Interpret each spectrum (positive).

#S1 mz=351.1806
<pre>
mz[81.070]=31 [C6H9+]
mz[107.086]=31 [C8H11+]
mz[133.101]=30 [C10H13+]
mz[157.101]=34 [C12H13+]
mz[159.117]=38 [C12H15+]
mz[171.117]=31 [C13H15+]
mz[203.106]=28 [C13H15O2+]
mz[227.144]=28
mz[231.138]=36 [C15H19O2+]
mz[245.154]=40 [C16H21O2+]
mz[255.138]=34 [C17H19O2+]
mz[269.154]=28 [C18H21O2+]
mz[273.149]=55 [C17H21O3+]
mz[287.164]=49 [C18H23O3+]
mz[305.176]=50 [C18H25O4+]
mz[315.160]=34 [C19H23O4+]
mz[333.170]=60 [C19H25O5+]
mz[351.179]=100 [precursor]
</pre>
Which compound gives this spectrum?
C19H27O6+; most likely C19H26O6 as [M+H]+. No structure assigned. Observed at 468 s.

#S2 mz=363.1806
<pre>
mz[119.086]=17 [C9H11+]
mz[133.101]=16 [C10H13+]
mz[145.102]=17 [C11H13+]
mz[157.102]=23 [C12H13+]
mz[171.117]=18 [C13H15+]
mz[197.133]=19 [C15H17+]
mz[239.143]=24 [C17H19O+]
mz[243.139]=29 [C16H19O2+]
mz[257.154]=25 [C17H21O2+]
mz[271.168]=16 [C18H23O2+]
mz[281.153]=18 [C19H21O2+]
mz[285.149]=24 [C18H21O3+]
mz[299.165]=35 [C19H23O3+]
mz[303.159]=17 [C18H23O4+]
mz[317.175]=30 [C19H25O4+]
mz[327.160]=23 [C20H23O4+]
mz[345.170]=46 [C20H25O5+]
mz[363.180]=100 [precursor]
</pre>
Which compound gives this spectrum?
C20H27O6+; most likely C20H26O6 as [M+H]+. No structure assigned. Observed at 470 s.

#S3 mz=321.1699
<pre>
mz[95.086]=15 [C7H11+]
mz[119.086]=19 [C9H11+]
mz[145.102]=15 [C11H13+]
mz[157.102]=16 [C12H13+]
mz[159.117]=18 [C12H15+]
mz[171.117]=16 [C13H15+]
mz[173.096]=15 [C12H13O+]
mz[197.133]=15 [C15H17+]
mz[201.128]=17 [C14H17O+]
mz[215.144]=19 [C15H19O+]
mz[229.122]=15 [C15H17O2+]
mz[243.138]=27 [C16H19O2+]
mz[257.154]=27 [C17H21O2+]
mz[261.149]=25 [C16H21O3+]
mz[275.165]=27 [C17H23O3+]
mz[285.149]=26 [C18H21O3+]
mz[303.159]=43 [C18H23O4+]
mz[321.169]=100 [precursor]
</pre>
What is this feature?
The ion is C18H25O5+. Observed at 469 s.

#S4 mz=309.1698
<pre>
mz[128.071]=13
mz[143.086]=13 [C11H11+]
mz[157.102]=29 [C12H13+]
mz[171.081]=15
mz[171.117]=18 [C13H15+]
mz[185.096]=16
mz[199.112]=54 [C14H15O+]
mz[203.107]=20 [C13H15O2+]
mz[210.149]=41
mz[217.123]=49 [C14H17O2+]
mz[227.107]=34 [C15H15O2+]
mz[231.138]=33 [C15H19O2+]
mz[245.118]=100 [C15H17O3+]
mz[249.149]=22 [C15H21O3+]
mz[259.133]=18 [C16H19O3+]
mz[277.144]=48 [C16H21O4+]
mz[291.160]=21 [C17H23O4+]
mz[309.170]=17 [precursor]
</pre>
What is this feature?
The ion is C17H25O5+. Observed at 471 s.

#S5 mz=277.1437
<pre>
mz[129.070]=14 [C10H9+]
mz[143.086]=32 [C11H11+]
mz[145.101]=15 [C11H13+]
mz[157.101]=50 [C12H13+]
mz[171.117]=32 [C13H15+]
mz[173.096]=17 [C12H13O+]
mz[175.112]=18 [C12H15O+]
mz[185.096]=46 [C13H13O+]
mz[189.091]=15 [C12H13O2+]
mz[199.112]=80 [C14H15O+]
mz[203.107]=40 [C13H15O2+]
mz[217.123]=58 [C14H17O2+]
mz[227.107]=48 [C15H15O2+]
mz[231.138]=35 [C15H19O2+]
mz[245.118]=100 [C15H17O3+]
mz[259.133]=36 [C16H19O3+]
mz[259.170]=19
mz[277.143]=79 [precursor]
</pre>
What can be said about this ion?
The ion is C16H21O4+. Observed at 471 s.

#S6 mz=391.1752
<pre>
mz[95.086]=4
mz[107.085]=3
mz[119.086]=4
mz[121.101]=3
mz[149.024]=100 [C8H5O3+]
mz[167.034]=9 [C8H7O4+]
mz[171.117]=4
mz[243.138]=3
mz[267.139]=3
mz[271.097]=7 [C16H15O4+]
mz[327.159]=4
mz[327.196]=3
mz[331.117]=4
mz[345.170]=4 [C20H25O5+]
mz[355.191]=5
mz[373.164]=5 [C21H25O6+]
mz[373.204]=5
mz[391.174]=36 [precursor]
</pre>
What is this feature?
C21H27O7+; most likely C21H26O7 as [M+H]+. No structure assigned. Observed at 468 s.

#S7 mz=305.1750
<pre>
mz[125.096]=33 [C8H13O+]
mz[145.102]=20 [C11H13+]
mz[157.101]=24 [C12H13+]
mz[159.117]=25 [C12H15+]
mz[161.096]=21 [C11H13O+]
mz[163.075]=17 [C10H11O2+]
mz[171.117]=22 [C13H15+]
mz[185.133]=19 [C14H17+]
mz[199.112]=19 [C14H15O+]
mz[199.148]=19 [C15H19+]
mz[203.107]=19 [C13H15O2+]
mz[227.143]=19 [C16H19O+]
mz[241.159]=19 [C17H21O+]
mz[245.154]=35 [C16H21O2+]
mz[259.169]=38 [C17H23O2+]
mz[287.130]=17
mz[287.165]=80 [C18H23O3+]
mz[305.175]=100 [precursor]
</pre>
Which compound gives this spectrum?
The ion is C18H25O4+. Observed at 469 s.

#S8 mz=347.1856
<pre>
mz[107.086]=15 [C8H11+]
mz[119.086]=17 [C9H11+]
mz[157.101]=17 [C12H13+]
mz[159.117]=19 [C12H15+]
mz[171.117]=18 [C13H15+]
mz[185.133]=18 [C14H17+]
mz[213.127]=19 [C15H17O+]
mz[255.138]=19 [C17H19O2+]
mz[255.175]=15 [C18H23O+]
mz[269.154]=24 [C18H21O2+]
mz[283.170]=32 [C19H23O2+]
mz[287.165]=18 [C18H23O3+]
mz[301.144]=17 [C18H21O4+]
mz[301.180]=32 [C19H25O3+]
mz[311.165]=19 [C20H23O3+]
mz[329.138]=15
mz[329.175]=45 [C20H25O4+]
mz[347.185]=100 [precursor]
</pre>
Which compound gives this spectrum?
The ion is C20H27O5+. Observed at 470 s.

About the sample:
Source given for the study: environmental samples
Acquired on: Q Exactive
Material: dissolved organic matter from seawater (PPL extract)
Extract: solid phase extraction (PPL), methanol
Method: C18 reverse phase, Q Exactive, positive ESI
Data set: Lab ETNP 2017 and 2018
